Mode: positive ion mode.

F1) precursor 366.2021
120.0809 / 179 = C8H10N+; 128.1071 / 362 = C7H14NO+; 136.0759 / 229 = C8H10NO+; 155.1180 / 80 = C8H15N2O+; 166.0865 / 296 = C9H12NO2+; 173.1287 / 1000 = C8H17N2O2+ (C10H11NO3 lost); 201.1235 / 673 = C9H17N2O3+ (C9H11NO2 lost); 207.1130 / 309 = C11H15N2O2+ (C7H13NO3 lost); 235.1079 / 98 = C12H15N2O3+ (C6H13NO2 lost); 267.1342 / 506 = C13H19N2O4+ (C5H9NO lost)
Call: Ion C18H28N3O5+, likely [M+H]+ of C18H27N3O5; structure open. Likely class: Polypeptides. Elutes at 2.4 min.
Chance of each structure for C18H27N3O5 [M+H]+: Val-Thr-Phe, CC(C)C(N)C(=O)NC(C(=O)NC(Cc1ccccc1)C(=O)O)C(C)O (44%); other (56%)

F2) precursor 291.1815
172.1122 / 58 = C12H14N+ (C3H9N3O2 lost); 173.0962 / 88 = C12H13O+ (C3H10N4O lost); 214.1227 / 40 = C14H16NO+ (CH7N3O lost); 231.1494 / 126 = C14H19N2O+ (CH4N2O lost); 232.1333 / 155 = C14H18NO2+ (CH5N3 lost); 232.1446 / 69 = C13H18N3O+ (C2H5NO lost); 256.1447 / 80 = C15H18N3O+ (H2O + NH3 lost); 257.1286 / 62; 274.1552 / 145 = C15H20N3O2+ (NH3 lost); 291.1817 / 1000 = C15H23N4O2+ (precursor)
Call: Ion C15H23N4O2+, likely [M+H]+ of C15H22N4O2; structure open. Elutes at 2.2 min.

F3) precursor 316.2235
132.1020 / 127 = C6H14NO2+ (C9H16N2O2 lost); 157.1337 / 1000 = C8H17N2O+ (C7H13NO3 lost); 158.1369 / 50; 185.1286 / 416 = C9H17N2O2+ (C6H13NO2 lost); 203.1392 / 162 = C9H19N2O3+ (C6H11NO lost); 245.1861 / 39
Call: Ion C15H30N3O4+, likely [M+H]+ of C15H29N3O4; structure open. Elutes at 2.6 min.
Chance of each structure for C15H29N3O4 [M+H]+: Leu-Ala-Leu, CC(C)CC(N)C(=O)NC(C)C(=O)NC(CC(C)C)C(=O)O (6%); Ala-Ile-Ile, CCC(C)C(NC(=O)C(NC(=O)C(C)N)C(C)CC)C(=O)O (3%); Ala-Leu-Ile, CCC(C)C(NC(=O)C(CC(C)C)NC(=O)C(C)N)C(=O)O (3%); other (88%)

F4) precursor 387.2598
129.1023 / 104 = C6H13N2O+; 132.1020 / 209 = C6H14NO2+; 143.0816 / 111 = C6H11N2O2+; 157.1337 / 604 = C8H17N2O+; 171.1492 / 203 = C9H19N2O+; 185.1286 / 1000 = C9H17N2O2+; 203.1392 / 880 = C9H19N2O3+ (C9H16N2O2 lost); 217.1550 / 111 = C10H21N2O3+ (C8H14N2O2 lost); 231.1704 / 105 = C11H23N2O3+ (C7H12N2O2 lost); 256.1656 / 150 = C12H22N3O3+ (C6H13NO2 lost)
Call: Ion C18H35N4O5+, likely [M+H]+ of C18H34N4O5; structure open. Elutes at 2.4 min.

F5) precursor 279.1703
120.0808 / 1000 = C8H10N+ (C7H13NO3 lost); 121.0841 / 40; 149.0234 / 49 = C8H5O3+ (C7H18N2 lost); 166.0864 / 249 = C9H12NO2+ (C6H11NO lost); 191.0703 / 92 = C11H11O3+ (C4H12N2 lost); 196.0652 / 792; 233.1649 / 43 = C14H21N2O+ (CH2O2 lost); 261.0760 / 61; 262.1122 / 162; 279.1705 / 86 = C15H23N2O3+ (precursor)
Call: Ion C15H23N2O3+, likely [M+H]+ of C15H22N2O3; structure open. Elutes at 2.5 min.

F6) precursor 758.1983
136.0619 / 209 = C5H6N5+; 159.0588 / 46 = C6H11N2OS+; 229.1008 / 127; 331.1688 / 1000; 332.1720 / 89; 348.0706 / 201
Call: The ion is C25H42N7O14P2S+. Elutes at 2.4 min.

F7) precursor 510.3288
169.0972 / 105 = C8H13N2O2+; 183.1493 / 141 = C10H19N2O+; 211.1442 / 203 = C11H19N2O2+; 229.1549 / 1000 = C11H21N2O3+; 230.1582 / 52; 282.1813 / 114 = C14H24N3O3+; 300.1920 / 91 = C14H26N3O4+; 326.2076 / 323 = C16H28N3O4+ (C9H16N2O2 lost); 397.2448 / 71 = C19H33N4O5+ (C6H11NO lost); 510.3282 / 110 = C25H44N5O6+ (precursor)
Call: Ion C25H44N5O6+, likely [M+H]+ of C25H43N5O6; structure open. Elutes at 3.1 min.

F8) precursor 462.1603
120.0445 / 1000 = C7H6NO+; 127.0390 / 180 = C6H7O3+; 138.0551 / 844 = C7H8NO2+; 162.0551 / 190 = C9H8NO2+; 180.0656 / 225 = C9H10NO3+; 198.0550 / 176 = C12H8NO2+; 201.1234 / 248; 216.0657 / 235 = C12H10NO3+; 261.1447 / 182; 264.0868 / 291 = C13H14NO5+ (C6H14O7 lost)
Call: Ion C19H28NO12+, likely [M+H]+ of C19H27NO12; structure open. Likely class: Benzene and substituted derivatives. Elutes at 2.0 min.

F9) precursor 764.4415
129.1024 / 94 = C6H13N2O+; 201.1234 / 541 = C9H17N2O3+; 243.1341 / 873 = C11H19N2O4+; 319.2339 / 529 = C14H31N4O4+; 334.1403 / 105; 357.1807 / 160 = C20H25N2O4+; 443.2507 / 150 = C20H35N4O7+; 561.3614 / 1000 = C25H49N6O8+; 562.3628 / 245; 764.4522 / 559
Call: Ion C33H62N7O13+, likely [M+H]+ of C33H61N7O13; structure open. Elutes at 2.1 min.

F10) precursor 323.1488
175.0755 / 48 = C11H11O2+ (C6H12O4 lost); 227.1068 / 63 = C15H15O2+ (C2H8O4 lost); 235.0966 / 32; 245.1175 / 211 = C15H17O3+ (C2H6O3 lost); 263.1279 / 88 = C15H19O4+ (C2H4O2 lost); 287.1281 / 84 = C17H19O4+ (2 H2O lost); 305.1386 / 1000 = C17H21O5+ (H2O lost); 306.1421 / 121; 323.1480 / 68 = C17H23O6+ (precursor)
Call: Ion C17H23O6+, likely [M+H]+ of C17H22O6; structure open. Elutes at 3.0 min.

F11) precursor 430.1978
116.0707 / 404 = C5H10NO2+; 136.0758 / 514 = C8H10NO+; 173.1286 / 241 = C8H17N2O2+; 183.1128 / 369 = C9H15N2O2+; 192.1020 / 807 = C11H14NO2+; 201.1234 / 376 = C9H17N2O3+; 229.1549 / 377 = C11H21N2O3+; 237.1235 / 1000 = C12H17N2O3+ (C10H11NO3 lost); 265.1185 / 290 = C13H17N2O4+ (C9H11NO2 lost); 267.1342 / 415 = C13H19N2O4+ (C9H9NO2 lost)
Call: Ion formula probably C22H28N3O6+. Elutes at 2.6 min.

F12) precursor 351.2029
120.0809 / 43 = C8H10N+; 174.1279 / 133 = C12H16N+ (C5H11N3O4 lost); 192.1384 / 159 = C12H18NO+ (C5H9N3O3 lost); 200.1071 / 61 = C13H14NO+ (C4H13N3O3 lost); 217.1338 / 76 = C13H17N2O+ (C4H10N2O3 lost); 233.1651 / 43 = C14H21N2O+ (C3H6N2O3 lost); 251.1868 / 522 = C13H23N4O+ (C4H4O3 lost); 252.1903 / 40; 317.1500 / 71; 351.2030 / 1000 = C17H27N4O4+ (precursor)
Call: Ion C17H27N4O4+, likely [M+H]+ of C17H26N4O4; structure open. Elutes at 2.1 min.
Chance of each structure for C17H26N4O4 [M+H]+: NC(N)=NCCCC(O)C(Cc1ccccc1)NC(=O)CCC(=O)O (in silico) (21%); other (79%)

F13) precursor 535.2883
120.0808 / 377 = C8H10N+; 186.1239 / 334 = C8H16N3O2+; 205.0972 / 833 = C11H13N2O2+; 214.1187 / 589 = C9H16N3O3+; 215.1030 / 818 = C9H15N2O4+; 232.1294 / 1000 = C9H18N3O4+; 259.1442 / 300 = C15H19N2O2+; 263.1390 / 397 = C14H19N2O3+; 304.1656 / 306 = C16H22N3O3+; 419.1919 / 350 = C20H27N4O6+ (C5H12N2O lost)
Call: Ion C25H39N6O7+, likely [M+H]+ of C25H38N6O7; structure open. Likely class: Polypeptides. Elutes at 2.9 min.

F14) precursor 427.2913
116.0707 / 512 = C5H10NO2+; 169.1337 / 393 = C9H17N2O+; 171.1494 / 375 = C9H19N2O+; 197.1286 / 636 = C10H17N2O2+; 199.1442 / 1000 = C10H19N2O2+; 213.1600 / 440 = C11H21N2O2+; 215.1393 / 221 = C10H19N2O3+; 229.1550 / 509 = C11H21N2O3+ (C10H18N2O2 lost); 265.0973 / 260; 314.2082 / 226 = C15H28N3O4+ (C6H11NO lost)
Call: Ion C21H39N4O5+, likely [M+H]+ of C21H38N4O5; structure open. Elutes at 2.8 min.

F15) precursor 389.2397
132.1020 / 266 = C6H14NO2+; 133.0860 / 228 = C6H13O3+; 143.1180 / 554 = C7H15N2O+; 171.1129 / 313 = C8H15N2O2+; 173.1286 / 375 = C8H17N2O2+; 201.1234 / 582 = C9H17N2O3+ (C8H16N2O3 lost); 219.1341 / 1000 = C9H19N2O4+ (C8H14N2O2 lost); 258.1451 / 130 = C11H20N3O4+ (C6H13NO2 lost); 271.1653 / 287 = C13H23N2O4+ (C4H10N2O2 lost); 371.2286 / 84 = C17H31N4O5+ (H2O lost)
Call: Ion C17H33N4O6+, likely [M+H]+ of C17H32N4O6; structure open. Elutes at 2.2 min.

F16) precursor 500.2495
120.0445 / 815 = C7H6NO+; 136.0758 / 795 = C8H10NO+; 167.1069 / 440 = C10H15O2+; 185.1174 / 281 = C10H17O3+; 191.1068 / 287 = C12H15O2+; 229.1549 / 299; 282.0975 / 1000 = C13H16NO6+; 298.1285 / 241 = C14H20NO6+; 302.1753 / 575 = C18H24NO3+ (C6H14O7 lost); 320.1860 / 253 = C18H26NO4+ (C6H12O6 lost)
Call: Ion C24H38NO10+, likely [M+H]+ of C24H37NO10; structure open. Elutes at 2.8 min.

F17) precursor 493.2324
132.1020 / 216 = C6H14NO2+; 185.0920 / 249 = C8H13N2O3+; 213.1599 / 340 = C11H21N2O2+; 215.1392 / 302 = C10H19N2O3+; 229.1550 / 246 = C11H21N2O3+; 233.0955 / 477; 233.1498 / 1000 = C10H21N2O4+; 344.1274 / 276 = C14H22N3O5S+ (C6H15NO3 lost); 410.2287 / 347 = C20H32N3O6+ (H5NO2S lost); 411.2062 / 520
Call: Ion C20H37N4O8S+, likely [M+H]+ of C20H36N4O8S; structure open. Elutes at 2.6 min.

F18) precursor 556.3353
120.0808 / 44 = C8H10N+; 185.1649 / 136 = C10H21N2O+; 211.1443 / 39; 213.1598 / 353 = C11H21N2O2+; 231.0977 / 1000 = C9H15N2O5+; 232.1018 / 40; 245.1128 / 39; 279.1341 / 104 = C14H19N2O4+; 344.1815 / 78 = C15H26N3O6+
Call: Ion C26H46N5O8+, likely [M+H]+ of C26H45N5O8; structure open. Likely class: Polypeptides. Elutes at 2.8 min.

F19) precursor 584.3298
166.0864 / 1000 = C9H12NO2+; 183.1130 / 49 = C9H15N2O2+; 184.0970 / 69 = C9H14NO3+; 201.1234 / 395 = C9H17N2O3+; 219.1340 / 59 = C9H19N2O4+; 283.1290 / 393 = C13H19N2O5+; 301.1396 / 607 = C13H21N2O6+; 302.1430 / 49; 401.2395 / 113 = C18H33N4O6+ (C9H13NO3 lost); 501.2558 / 70 = C22H37N4O9+ (C5H9N lost)
Call: The ion is C27H46N5O9+. Elutes at 3.1 min.

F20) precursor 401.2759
129.1023 / 201 = C6H13N2O+; 157.0972 / 230 = C7H13N2O2+; 171.1129 / 323 = C8H15N2O2+; 185.1650 / 1000 = C10H21N2O+; 213.1597 / 318 = C11H21N2O2+ (C8H16N2O3 lost); 225.1600 / 194 = C12H21N2O2+ (C7H16N2O3 lost); 231.1705 / 251 = C11H23N2O3+ (C8H14N2O2 lost); 245.1863 / 271 = C12H25N2O3+ (C7H12N2O2 lost); 270.1814 / 289 = C13H24N3O3+ (C6H13NO2 lost); 302.1498 / 155
Call: Ion C19H37N4O5+, likely [M+H]+ of C19H36N4O5; structure open. Elutes at 2.9 min.

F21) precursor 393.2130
120.0809 / 516 = C8H10N+; 174.1278 / 91 = C12H16N+; 217.0975 / 228 = C12H13N2O2+ (C7H16N2O3 lost); 235.1080 / 528 = C12H15N2O3+ (C7H14N2O2 lost); 247.1291 / 122 = C10H19N2O5+ (C9H10N2 lost); 258.1604 / 205 = C15H20N3O+ (C4H9NO4 lost); 263.1029 / 195 = C13H15N2O4+ (C6H14N2O lost); 275.1868 / 219 = C15H23N4O+ (C4H6O4 lost); 376.1867 / 100 = C19H26N3O5+ (NH3 lost); 393.2136 / 1000 = C19H29N4O5+ (precursor)
Call: Ion C19H29N4O5+, likely [M+H]+ of C19H28N4O5; structure open. Elutes at 3.0 min.

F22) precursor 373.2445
129.1022 / 271 = C6H13N2O+; 132.1020 / 359 = C6H14NO2+; 143.1180 / 995 = C7H15N2O+; 157.1337 / 265 = C8H17N2O+; 171.1129 / 930 = C8H15N2O2+; 185.1286 / 193 = C9H17N2O2+ (C8H16N2O3 lost); 189.1234 / 146 = C8H17N2O3+ (C9H16N2O2 lost); 197.1286 / 94 = C10H17N2O2+ (C7H16N2O3 lost); 203.1392 / 1000 = C9H19N2O3+ (C8H14N2O2 lost); 242.1500 / 194 = C11H20N3O3+ (C6H13NO2 lost)
Call: Ion C17H33N4O5+, likely [M+H]+ of C17H32N4O5; structure open. Elutes at 2.2 min.

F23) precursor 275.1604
116.0707 / 64 = C5H10NO2+ (C7H13NO3 lost); 130.0500 / 83 = C5H8NO3+ (C7H15NO2 lost); 146.1177 / 1000 = C7H16NO2+ (C5H7NO3 lost); 147.1210 / 38; 184.1331 / 30; 198.1125 / 40; 212.1282 / 101 = C11H18NO3+ (CH5NO2 lost); 258.1338 / 186 = C12H20NO5+ (NH3 lost); 275.1604 / 103 = C12H23N2O5+ (precursor)
Call: Ion C12H23N2O5+, likely [M+H]+ of C12H22N2O5; structure open. Likely class: Carboxylic acids and derivatives. Elutes at 2.2 min.

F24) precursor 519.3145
171.1130 / 154 = C8H15N2O2+; 187.1078 / 236 = C8H15N2O3+; 201.0871 / 1000 = C8H13N2O4+; 201.1234 / 447 = C9H17N2O3+; 215.1029 / 368 = C9H15N2O4+; 251.1061 / 115 = C17H15O2+; 305.2186 / 89 = C13H29N4O4+; 319.2342 / 219 = C14H31N4O4+; 401.2035 / 196 = C17H29N4O7+ (C5H14N2O lost); 519.3142 / 513 = C22H43N6O8+ (precursor)
Call: Ion C22H43N6O8+, likely [M+H]+ of C22H42N6O8; structure open. Likely class: Fatty Acyls. Elutes at 2.3 min.

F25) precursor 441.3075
116.0707 / 107 = C5H10NO2+; 120.0808 / 66 = C8H10N+; 169.1336 / 98 = C9H17N2O+; 183.1492 / 45 = C10H19N2O+; 185.1649 / 206 = C10H21N2O+; 197.1285 / 123 = C10H17N2O2+; 211.1444 / 48 = C11H19N2O2+; 213.1598 / 376 = C11H21N2O2+; 229.1548 / 1000 = C11H21N2O3+; 230.1583 / 83
Call: Ion C22H41N4O5+, likely [M+H]+ of C22H40N4O5; structure open. Elutes at 3.0 min.

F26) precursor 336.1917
120.0809 / 167 = C8H10N+; 143.1180 / 1000 = C7H15N2O+ (C10H11NO3 lost); 144.1212 / 30; 166.0864 / 291 = C9H12NO2+ (C8H14N2O2 lost); 171.1129 / 389 = C8H15N2O2+ (C9H11NO2 lost); 237.1235 / 94 = C12H17N2O3+ (C5H9NO lost); 318.1814 / 45 = C17H24N3O3+ (H2O lost)
Call: Ion C17H26N3O4+, likely [M+H]+ of C17H25N3O4; structure open. Elutes at 2.3 min.
Chance of each structure for C17H25N3O4 [M+H]+: Gly-Leu-Phe, CC(C)CC(NC(=O)CN)C(=O)NC(Cc1ccccc1)C(=O)O (18%); Leu-Gly-Phe, CC(C)CC(N)C(=O)NCC(=O)NC(Cc1ccccc1)C(=O)O (5%); Val-Ala-Phe, CC(NC(=O)C(N)C(C)C)C(=O)NC(Cc1ccccc1)C(=O)O (4%); other (73%)

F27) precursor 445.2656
129.1023 / 111 = C6H13N2O+; 148.0605 / 295 = C5H10NO4+; 157.1337 / 543 = C8H17N2O+; 185.1285 / 927 = C9H17N2O2+; 185.1649 / 269 = C10H21N2O+; 213.1598 / 235 = C11H21N2O2+; 215.1391 / 143 = C10H19N2O3+; 227.1391 / 288 = C11H19N2O3+; 243.1341 / 177 = C11H19N2O4+; 261.1447 / 1000 = C11H21N2O5+ (C9H16N2O2 lost)
Call: Ion C20H37N4O7+, likely [M+H]+ of C20H36N4O7; structure open. Elutes at 2.3 min.

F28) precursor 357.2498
116.0707 / 255 = C5H10NO2+; 155.0816 / 173 = C7H11N2O2+; 199.1442 / 461 = C10H19N2O2+ (C7H14N2O2 lost); 211.1442 / 262 = C11H19N2O2+ (C6H14N2O2 lost); 227.1391 / 1000 = C11H19N2O3+ (C6H14N2O lost); 228.1708 / 632 = C11H22N3O2+ (C6H11NO2 lost); 322.2126 / 265 = C17H28N3O3+ (H2O + NH3 lost); 339.2395 / 156 = C17H31N4O3+ (H2O lost); 340.2233 / 361 = C17H30N3O4+ (NH3 lost); 357.2496 / 194 = C17H33N4O4+ (precursor)
Call: The ion is C17H33N4O4+. Elutes at 2.6 min.

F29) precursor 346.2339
101.0711 / 39; 132.1021 / 31; 142.1228 / 49 = C8H16NO+; 187.1442 / 1000 = C9H19N2O2+ (C7H13NO3 lost); 188.1477 / 58; 215.1393 / 260 = C10H19N2O3+ (C6H13NO2 lost); 233.1498 / 105 = C10H21N2O4+ (C6H11NO lost); 245.1863 / 30
Call: Ion C16H32N3O5+, likely [M+H]+ of C16H31N3O5; structure open. Elutes at 2.5 min.

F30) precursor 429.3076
171.1494 / 145 = C9H19N2O+; 185.1650 / 137 = C10H21N2O+; 199.1443 / 193 = C10H19N2O2+; 199.1807 / 1000 = C11H23N2O+; 203.1393 / 756 = C9H19N2O3+; 213.1600 / 179 = C11H21N2O2+; 217.1550 / 110 = C10H21N2O3+; 227.1757 / 732 = C12H23N2O2+; 231.1706 / 199 = C11H23N2O3+ (C10H18N2O2 lost); 331.1691 / 222
Call: Ion C21H41N4O5+, likely [M+H]+ of C21H40N4O5; structure open. Elutes at 2.8 min.

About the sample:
Instrument: Q Exactive
This injection: run type: pooled QC; method: C18 reversed phase, positive mode DDA, Q Exactive
Project: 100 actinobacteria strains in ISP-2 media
